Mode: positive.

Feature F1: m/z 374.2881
293.246 100 C19H33O2+ loss of CH7NO3 / 95.085 72 C7H11+ / 307.225 66 C19H31O3+ loss of CH9NO2 / 279.230 62 C18H31O2+ loss of C2H9NO3 / 81.069 60 C6H9+ / 289.214 52 C19H29O2+ loss of CH11NO3 / 109.101 49 C8H13+ / 261.220 47 C18H29O+ loss of C2H11NO4 / 123.116 31 C9H15+ / 243.209 29 C18H27+ loss of C2H13NO5 / 67.054 28 C5H7+ / 325.235 25 C19H33O4+ loss of CH7NO / 339.252 23 C20H35O4+ loss of H2O + NH3 / 83.085 22 C6H11+ / 97.101 21 C7H13+ / 121.101 21 / 135.116 20 C10H15+ / 179.142 20 C12H19O+ loss of C8H21NO4
Assignment: The ion is C20H40NO5+. Retention time: 9.9 min.

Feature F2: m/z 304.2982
304.298 100 precursor / 91.054 38 C7H7+ / 212.236 23 C14H30N+ loss of C7H8 / 58.065 11 C3H8N+ / 72.942 2
Assignment: Benzododecinium, CCCCCCCCCCCC[N+](C)(C)Cc1ccccc1 or a close isomer (C21H38N, [M]+). Retention time: 9.9 min.
Structure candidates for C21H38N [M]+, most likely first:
  Benzododecinium, CCCCCCCCCCCC[N+](C)(C)Cc1ccccc1, p=0.97
  none of these, p=0.03

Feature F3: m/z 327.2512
263.199 100 C17H27O2+ loss of C2H8O2 / 121.100 45 / 95.085 43 C7H11+ / 81.069 38 C6H9+ / 135.116 36 C10H15+ loss of C9H20O4 / 107.085 30 C8H11+ / 83.085 30 C6H11+ / 109.101 27 C8H13+ / 93.069 26 C7H9+ / 147.116 25 C11H15+ loss of C8H20O4 / 295.224 24 C18H31O3+ loss of CH4O / 245.189 23 C17H25O+ loss of C2H10O3 / 277.214 23 C18H29O2+ loss of CH6O2 / 67.054 21 C5H7+ / 133.100 20 C10H13+ loss of C9H22O4 / 69.070 20 C5H9+ / 119.085 19 C9H11+ / 161.131 18 C12H17+ loss of C7H18O4
Assignment: The ion is C19H35O4+. Retention time: 9.9 min.

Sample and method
Listed for the study as a whole: environmental samples, Synechococcus
Acquired on: Q Exactive Plus
Preparation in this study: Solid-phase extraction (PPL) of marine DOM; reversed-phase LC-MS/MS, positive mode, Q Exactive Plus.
Material: marine dissolved organic matter mixed with algal extract
Method: positive mode MS2, Q Exactive Plus
Project: DOM Inter-Laboratory-LCMS-2021-Lab030
Accession: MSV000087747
